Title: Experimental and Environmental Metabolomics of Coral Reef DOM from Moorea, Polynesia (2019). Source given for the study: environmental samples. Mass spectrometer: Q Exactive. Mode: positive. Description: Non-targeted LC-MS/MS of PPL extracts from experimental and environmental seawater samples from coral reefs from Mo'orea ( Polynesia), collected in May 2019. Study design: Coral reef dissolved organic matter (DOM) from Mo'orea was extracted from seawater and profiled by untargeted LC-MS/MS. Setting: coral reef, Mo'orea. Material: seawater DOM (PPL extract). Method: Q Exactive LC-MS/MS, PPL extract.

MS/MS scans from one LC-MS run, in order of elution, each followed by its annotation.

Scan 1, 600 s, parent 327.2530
79.0544	314	C6H7+
81.0701	745	C6H9+
85.1013	448	C6H13+
93.0700	570	C7H9+
95.0856	999	C7H11+
98.9842	451
105.0700	325	C8H9+
107.0856	673	C8H11+
109.0648	315	C7H9O+
109.1012	542	C8H13+
113.0961	517	C7H13O+
117.0698	331	C9H9+
119.0856	340	C9H11+
121.1013	702	C9H13+
133.1012	326	C10H13+
135.0806	749	C9H11O+
135.1170	313	C10H15+
139.1118	357	C9H15O+
147.1169	439	C11H15+
277.2165	961	C18H29O2+ loss of CH6O2
309.1850	456
309.2416	311	C19H33O3+ loss of H2O
Identity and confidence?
Ion C19H35O4+, likely [M+H]+ of C19H34O4; structure open.

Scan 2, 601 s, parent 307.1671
79.0544	74	C6H7+
81.0700	87	C6H9+
91.0543	70	C7H7+
93.0699	111	C7H9+
95.0855	163	C7H11+
99.0804	213	C6H11O+
105.0698	91	C8H9+
109.1012	75	C8H13+
111.0440	88	C6H7O2+
119.0856	139	C9H11+
121.1011	92	C9H13+
123.0804	126	C8H11O+
133.1012	85	C10H13+
137.0961	101	C9H13O+
161.1326	150	C12H17+
175.1481	143	C13H19+
177.1274	309	C12H17O+
193.1586	281	C13H21O+
203.1432	115	C14H19O+
221.1537	999	C14H21O2+ loss of C2H7KO
239.1642	277	C14H23O3+ loss of C2H5K
253.1793	96	C15H25O3+ loss of CH3K
What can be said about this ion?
Composition C16H28KO3+; not identified further. This ion alone may not settle the call.

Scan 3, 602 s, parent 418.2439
83.0492	58	C5H7O+
101.0597	196	C5H9O2+
111.0441	461	C6H7O2+
129.0546	508	C6H9O3+
147.0652	283	C6H11O4+
161.1324	89	C12H17+
183.1016	243	C10H15O3+
189.1275	216	C13H17O+
199.1116	57	C14H15O+
201.1121	999	C10H17O4+
217.1225	366	C14H17O2+
221.1537	124	C14H21O2+
231.1380	89
245.1173	80
249.1486	509
277.1435	989
305.1385	90	C17H21O5+
309.1696	145	C17H25O5+
329.1594	108	C16H25O7+ loss of C4H11NO
337.1647	158	C18H25O6+ loss of C2H11NO2
369.1910	310	C19H29O7+ loss of CH7NO
401.2173	265	C20H33O8+ loss of NH3
Best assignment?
Composition C20H36NO8+; not identified further.

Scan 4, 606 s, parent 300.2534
81.0700	119	C6H9+
83.0856	41	C6H11+
93.0699	65	C7H9+
95.0855	90	C7H11+
97.0648	68	C6H9O+
97.1012	114	C7H13+
100.0757	44	C5H10NO+
103.0754	48	C5H11O2+
109.1012	586	C8H13+
111.1168	124	C8H15+
119.0856	45	C9H11+
121.1012	159	C9H13+
127.1117	999	C8H15O+
137.0961	54	C9H13O+
139.1118	518	C9H15O+
155.1067	278	C9H15O2+
156.1384	985	C9H18NO+
172.1332	415	C9H18NO2+
173.1173	398	C9H17O3+
174.1489	127	C9H20NO2+
283.2270	244	C17H31O3+ loss of NH3
300.2519	168	C17H34NO3+ (precursor)
Identity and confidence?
Composition C17H34NO3+; not identified further.

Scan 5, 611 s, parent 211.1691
81.0700	212	C6H9+
83.0493	52	C5H7O+
83.0857	231	C6H11+
85.0649	62	C5H9O+
85.1013	124	C6H13+
95.0492	73	C6H7O+
95.0855	899	C7H11+
97.1012	237	C7H13+
99.0804	53	C6H11O+
109.0648	173	C7H9O+
109.1012	721	C8H13+
111.1168	48	C8H15+
113.0597	79	C6H9O2+ loss of C7H14
123.0804	494	C8H11O+ loss of C5H12O
123.1168	310	C9H15+ loss of C4H8O2
125.0597	55	C7H9O2+ loss of C6H14
127.0754	294	C7H11O2+ loss of C6H12
137.0961	131	C9H13O+ loss of C4H10O
141.0910	217	C8H13O2+ loss of C5H10
155.1067	56	C9H15O2+ loss of C4H8
165.1638	367	C12H21+ loss of CH2O2
211.1693	999	C13H23O2+ (precursor)
Which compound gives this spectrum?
Ion C13H23O2+, likely [M+H]+ of C13H22O2; structure open.

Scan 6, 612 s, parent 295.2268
79.0545	239	C6H7+
81.0701	445	C6H9+
91.0542	207	C7H7+
93.0699	347	C7H9+
95.0856	426	C7H11+
97.1012	170	C7H13+
105.0699	323	C8H9+
107.0855	681	C8H11+
109.0649	260	C7H9O+
109.1012	367	C8H13+
119.0856	190	C9H11+
121.1012	361	C9H13+
131.0856	493	C10H11+
133.1012	232	C10H13+
135.1168	211	C10H15+
147.1169	190	C11H15+
149.0963	429	C10H13O+
149.1326	240	C11H17+
151.1118	223	C10H15O+
259.2073	170
277.2164	999	C18H29O2+ loss of H2O
295.2285	719	C18H31O3+ (precursor)
What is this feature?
Composition C18H31O3+; not identified further.

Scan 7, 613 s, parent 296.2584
79.0544	87	C6H7+
81.0701	689	C6H9+
83.0857	150	C6H11+
93.0699	139	C7H9+
95.0855	859	C7H11+
99.0805	217	C6H11O+
107.0856	142	C8H11+
109.1012	427	C8H13+
111.0805	171	C7H11O+
121.1012	171	C9H13+
123.1168	241	C9H15+
133.1013	99	C10H13+
135.1168	165	C10H15+
137.1326	97	C10H17+
147.1169	275	C11H15+
149.1326	105	C11H17+
163.1482	93	C12H19+
173.1326	99
243.2108	162	C18H27+ loss of 2 H2O + NH3
261.2214	220	C18H29O+ loss of H2O + NH3
279.2320	999	C18H31O2+ loss of NH3
296.2588	236	C18H34NO2+ (precursor)
What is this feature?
Composition C18H34NO2+; not identified further.

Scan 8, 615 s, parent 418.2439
81.0701	31
83.0493	65	C5H7O+
93.0700	26
95.0856	36
101.0598	218	C5H9O2+
105.0699	22
107.0856	34
109.1012	26
111.0441	513	C6H7O2+
119.0856	25
121.1013	23
129.0547	592	C6H9O3+
133.1014	27
137.0963	23
147.0653	300	C6H11O4+
183.1018	268	C10H15O3+
201.1122	999	C10H17O4+
255.1596	58	C14H23O4+
311.1490	42
329.1599	111	C16H25O7+ loss of C4H11NO
383.2157	25
401.2177	287	C20H33O8+ loss of NH3
Identity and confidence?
Composition C20H36NO8+; not identified further.

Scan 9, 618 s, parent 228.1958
81.0700	392	C6H9+
83.0856	340	C6H11+
93.0699	134	C7H9+
95.0855	999	C7H11+
97.0648	89	C6H9O+
97.1012	273	C7H13+
105.0699	79	C8H9+
107.0855	75	C8H11+
109.1012	664	C8H13+
111.0804	112	C7H11O+
119.0855	211	C9H11+
123.1168	81	C9H15+
133.1012	249	C10H13+ loss of C3H13NO2
135.1168	77	C10H15+ loss of C3H11NO2
137.0960	95
147.1168	149	C11H15+ loss of C2H11NO2
149.1325	87	C11H17+ loss of C2H9NO2
151.1481	124	C11H19+ loss of C2H7NO2
175.1481	782	C13H19+ loss of 2 H2O + NH3
193.1586	320	C13H21O+ loss of H2O + NH3
211.1692	125	C13H23O2+ loss of NH3
228.1960	136	C13H26NO2+ (precursor)
Identity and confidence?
Composition C13H26NO2+; not identified further. Likely class: Fatty Acyls.

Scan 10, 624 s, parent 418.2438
81.0702	28
83.0493	55	C5H7O+
93.0701	24
95.0855	39
99.0441	27
101.0598	209	C5H9O2+
107.0856	32
109.1015	31
111.0441	492	C6H7O2+
119.0857	31
121.1012	27
129.0547	531	C6H9O3+
133.1012	28
135.1168	24
147.0652	294	C6H11O4+
183.1017	245	C10H15O3+
201.1122	999	C10H17O4+
255.1589	55	C14H23O4+
311.1498	28
329.1599	97	C16H25O7+ loss of C4H11NO
383.2110	27
401.2174	279	C20H33O8+ loss of NH3
What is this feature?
Composition C20H36NO8+; not identified further.

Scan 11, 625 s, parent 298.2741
81.0701	684	C6H9+
83.0857	863	C6H11+
85.0649	243	C5H9O+
95.0855	829	C7H11+
97.1012	999	C7H13+
99.0804	357	C6H11O+
109.1012	590	C8H13+
111.1168	466	C8H15+
121.1012	289	C9H13+
123.1168	362	C9H15+
133.1012	200	C10H13+
135.1168	221	C10H15+
137.1326	196	C10H17+
147.1169	232	C11H15+
149.1326	283	C11H17+
161.1325	218	C12H17+
163.1482	221	C12H19+
238.1308	338
245.2266	341	C18H29+ loss of 2 H2O + NH3
263.2370	541	C18H31O+ loss of H2O + NH3
281.2505	236
298.2774	427	C18H36NO2+ (precursor)
Identity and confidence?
Composition C18H36NO2+; not identified further.

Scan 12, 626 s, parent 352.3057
83.0856	23
85.1012	200	C6H13+
87.0441	13
89.0597	999
99.1168	12
107.0702	57	C4H11O3+
133.0858	444
151.0965	69	C6H15O4+
173.0726	10
177.1121	91
195.1226	535	C8H19O5+
229.2161	29
335.2792	266	C18H39O5+ loss of NH3
What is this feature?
Ion C18H42NO5+, likely [M+NH4]+ of C18H38O5; structure open. Likely class: Organooxygen compounds.
Possible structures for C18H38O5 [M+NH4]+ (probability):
- 2-[2-[2-(2-decoxyethoxy)ethoxy]ethoxy]ethanol, CCCCCCCCCCOCCOCCOCCOCCO, p=37%
- 2-[2-[2-[2-(8-methylnonoxy)ethoxy]ethoxy]ethoxy]ethanol, CC(C)CCCCCCCOCCOCCOCCOCCO, p=5%
- not listed, p=58%

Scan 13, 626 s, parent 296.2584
79.0544	256	C6H7+
81.0700	773	C6H9+
83.0857	530	C6H11+
93.0699	558	C7H9+
95.0855	898	C7H11+
97.1012	232	C7H13+
107.0855	592	C8H11+
109.1013	454	C8H13+
119.0491	163	C8H7O+
121.1012	996	C9H13+
123.1169	258	C9H15+
135.1168	789	C10H15+
137.1325	215	C10H17+
149.1326	414	C11H17+
151.1482	173	C11H19+
163.1481	184	C12H19+
167.1430	287	C11H19O+
233.2265	999	C17H29+ loss of CH5NO2
243.2108	400	C18H27+ loss of 2 H2O + NH3
261.2214	538	C18H29O+ loss of H2O + NH3
279.2319	565	C18H31O2+ loss of NH3
296.2590	347	C18H34NO2+ (precursor)
Best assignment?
Composition C18H34NO2+; not identified further.

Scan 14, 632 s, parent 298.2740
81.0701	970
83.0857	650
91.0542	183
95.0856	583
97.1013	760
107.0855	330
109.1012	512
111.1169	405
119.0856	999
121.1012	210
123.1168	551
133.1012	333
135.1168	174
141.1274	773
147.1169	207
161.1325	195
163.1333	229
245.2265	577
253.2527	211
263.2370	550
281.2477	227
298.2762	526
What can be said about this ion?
Unknown.

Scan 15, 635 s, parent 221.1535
95.0855	39	C7H11+
107.0856	101	C8H11+
109.1012	39	C8H13+
119.0856	59	C9H11+
121.1012	29	C9H13+
123.0804	34	C8H11O+ loss of C6H10O
133.1013	23	C10H13+ loss of C4H8O2
135.0804	39	C9H11O+ loss of C5H10O
135.1168	26	C10H15+ loss of C4H6O2
137.0960	34	C9H13O+ loss of C5H8O
147.0804	51	C10H11O+ loss of C4H10O
153.0910	268	C9H13O2+ loss of C5H8
161.0960	19	C11H13O+ loss of C3H8O
161.1325	29	C12H17+ loss of C2H4O2
163.1119	31	C11H15O+ loss of C3H6O
165.0911	308	C10H13O2+ loss of C4H8
170.1089	21
179.1430	74	C12H19O+ loss of C2H2O
185.1325	44	C14H17+ loss of 2 H2O
193.1587	361	C13H21O+ loss of CO
203.1431	117	C14H19O+ loss of H2O
221.1537	999	C14H21O2+ (precursor)
Annotation?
Composition C14H21O2+; not identified further.

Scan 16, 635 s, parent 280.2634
81.0701	947	C6H9+
83.0857	426	C6H11+
91.0541	188	C7H7+
93.0699	277	C7H9+
95.0856	999	C7H11+
97.1012	355	C7H13+
100.0757	167	C5H10NO+
107.0855	262	C8H11+
109.1012	722	C8H13+
114.0913	168	C6H12NO+
119.0856	248	C9H11+
121.1012	330	C9H13+
123.1168	344	C9H15+
133.1013	408	C10H13+
135.1168	271	C10H15+
147.1171	326	C11H15+
149.1325	179	C11H17+
161.1325	279
163.1481	177	C12H19+
245.2266	751	C18H29+ loss of H2O + NH3
263.2371	626	C18H31O+ loss of NH3
280.2639	506	C18H34NO+ (precursor)
Annotation?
Composition C18H34NO+; not identified further. Likely class: Fatty Acyls.

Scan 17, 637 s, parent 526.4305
83.0856	57	C6H11+
85.1013	334	C6H13+
87.0441	70	C4H7O2+
89.0597	999
97.1012	22
99.1167	49	C7H15+
101.0597	65	C5H9O2+
117.0910	65	C6H13O2+
131.1066	162	C7H15O2+
133.0859	232
141.1637	55	C10H21+
147.1015	22
175.1329	34
177.1122	110
185.1899	52	C12H25O+
195.1227	98	C8H19O5+
229.2164	242	C14H29O2+
235.1530	23
273.2425	137	C16H33O3+
287.2581	46	C17H35O3+
481.3736	131	C25H53O8+ loss of C2H7N
526.4309	231	C27H60NO8+ (precursor)
Which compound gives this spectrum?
Ion C27H60NO8+, likely [M+NH4]+ of C27H56O8; structure open. Likely class: Organooxygen compounds.
Possible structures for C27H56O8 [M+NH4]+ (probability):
- CCCCCCCCCCOCCOCCOCCOCCOCCOCCOCCOC(C)C, p=12%
- not listed, p=88%

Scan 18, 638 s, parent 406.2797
111.0078	51	C5H3O3+
129.0182	999	C5H5O4+
137.0961	14
139.0029	38
157.0132	58	C6H5O5+
185.0809	781	C9H13O4+
213.0756	11
251.0067	21
259.1543	260	C13H23O5+
361.2219	15
Which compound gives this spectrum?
Ion C20H40NO7+, likely [M+NH4]+ of C20H36O7; structure open. Likely class: Carboxylic acids and derivatives.
Possible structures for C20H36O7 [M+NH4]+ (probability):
- CCCCCCOC(=O)C(O)(CC(=O)OCCCC)CC(=O)OCCCC, p=28%
- CCCCCCOC(=O)CC(O)(CC(=O)OCCCC)C(=O)OCCCC (in silico), p=15%
- tributyl 2-ethoxypropane-1,2,3-tricarboxylate, CCCCOC(=O)CC(CC(=O)OCCCC)(OCC)C(=O)OCCCC, p=4%
- not listed, p=53%

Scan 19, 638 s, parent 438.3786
83.0857	53	C6H11+
85.1013	367	C6H13+
87.0441	52	C4H7O2+
89.0597	999
97.1012	20
99.1168	39
103.0753	26
117.0909	31
131.1067	155	C7H15O2+
133.0859	92
141.1637	54	C10H21+
147.1016	58	C7H15O3+
177.1121	83
185.1899	46	C12H25O+
229.2163	315	C14H29O2+
235.1539	23
253.1645	27
273.2423	69
287.2581	45
335.2786	25
393.3211	394	C21H45O6+ loss of C2H7N
438.3771	153	C23H52NO6+ (precursor)
What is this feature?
Ion C23H52NO6+, likely [M+NH4]+ of C23H48O6; structure open. Likely class: Organooxygen compounds.

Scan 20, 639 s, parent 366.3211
83.0857	120	C6H11+
85.1013	999	C6H13+
87.0441	90	C4H7O2+
87.0805	32
89.0597	829
97.1012	42	C7H13+
99.1168	101	C7H15+
103.0753	72	C5H11O2+
117.0910	100	C6H13O2+
133.0859	289
141.1637	131	C10H21+
147.1016	32
151.0965	35
175.1328	35
185.1900	114	C12H25O+
191.1277	56	C9H19O4+
209.1383	50	C9H21O5+
229.2162	77
273.2424	146	C16H33O3+ loss of C3H11NO2
291.2529	31
331.2843	30
349.2949	338	C19H41O5+ loss of NH3
Best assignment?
Ion C19H44NO5+, likely [M+NH4]+ of C19H40O5; structure open. Likely class: Organooxygen compounds.

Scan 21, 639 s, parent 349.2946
83.0857	126	C6H11+
85.1013	999	C6H13+
87.0441	114	C4H7O2+
87.0805	36
89.0598	896
97.1012	42	C7H13+
99.1169	88	C7H15+
103.0754	66	C5H11O2+
107.0702	22
117.0910	87	C6H13O2+
131.0704	23
133.0860	272
135.1015	23
141.1638	80	C10H21+
147.1017	24
151.0965	27
185.1899	58	C12H25O+
191.1278	29
209.1382	22
229.2164	37
273.2426	39
349.2948	49	C19H41O5+ (precursor)
What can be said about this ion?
Composition C19H41O5+; not identified further. Likely class: Organooxygen compounds.

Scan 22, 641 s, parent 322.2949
83.0857	67	C6H11+
85.1013	312	C6H13+
87.0442	72	C4H7O2+
87.0806	12
89.0598	999
97.1012	22
99.1168	18
103.0753	18
107.0703	13
129.0911	12
131.1067	131	C7H15O2+
141.1638	15
147.1016	60	C7H15O3+
165.1122	24
229.2163	116	C14H29O2+ loss of C3H11NO2
287.2581	52	C17H35O3+ loss of H2O + NH3
305.2687	87	C17H37O4+ loss of NH3
What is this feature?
Ion C17H40NO4+, likely [M+NH4]+ of C17H36O4; structure open. Likely class: Organooxygen compounds.
Possible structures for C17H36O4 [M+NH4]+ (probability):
- CCCCCCCCCCOCCOCCOCC(C)O (in silico), p=16%
- not listed, p=84%

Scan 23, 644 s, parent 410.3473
83.0857	41	C6H11+
85.1013	803	C6H13+
87.0442	41	C4H7O2+
87.0806	23
89.0598	999
97.1014	25
99.1168	65	C7H15+
103.0754	46	C5H11O2+
131.1068	37
133.0860	352
140.9948	24
141.1638	54	C10H21+
151.0966	34
177.1122	208
195.1227	177	C8H19O5+
199.2057	37
229.2165	49
235.1542	32
239.1488	70	C10H23O6+
243.2319	66
253.1650	22
393.3213	222	C21H45O6+ loss of NH3
Annotation?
Ion C21H48NO6+, likely [M+NH4]+ of C21H44O6; structure open. Likely class: Organooxygen compounds.
Possible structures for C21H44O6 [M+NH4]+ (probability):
- 2-[2-[2-[2-(2-undecoxyethoxy)ethoxy]ethoxy]ethoxy]ethanol, CCCCCCCCCCCOCCOCCOCCOCCOCCO, p=11%
- CCCCCCCCCCOCC(C)OCCOCCOCCOCCO (in silico), p=6%
- CCCCCCCCCCOCCCOCCOCCOCCOCCO (in silico), p=5%
- not listed, p=78%

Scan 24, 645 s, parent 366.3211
83.0857	66	C6H11+
85.1013	985	C6H13+
87.0443	59	C4H7O2+
87.0805	43	C5H11O+
89.0598	999
99.1169	80	C7H15+
103.0754	68	C5H11O2+
107.0703	31
131.1067	49	C7H15O2+
133.0860	413
141.1638	75	C10H21+
151.0966	116	C6H15O4+
177.1122	37
185.1900	45	C12H25O+
191.1278	35
195.1228	154	C8H19O5+
199.2056	52	C13H27O+
209.1387	32
229.2165	65
243.2320	80
273.2423	40
349.2951	419	C19H41O5+ loss of NH3
Best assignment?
Ion C19H44NO5+, likely [M+NH4]+ of C19H40O5; structure open. Likely class: Organooxygen compounds.

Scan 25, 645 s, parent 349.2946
83.0857	76	C6H11+
85.1013	885	C6H13+
87.0442	59	C4H7O2+
87.0805	31
89.0598	999
95.0856	17
97.1011	26
99.1168	49	C7H15+
103.0752	52	C5H11O2+
107.0704	31
109.1013	21
117.0915	16
131.1069	35
133.0859	252
141.1636	37
151.0967	71	C6H15O4+
177.1125	19
185.1908	17
195.1229	66	C8H19O5+
229.2175	25
243.2331	17
349.2977	37	C19H41O5+ (precursor)
What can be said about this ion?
Composition C19H41O5+; not identified further. Likely class: Organooxygen compounds.
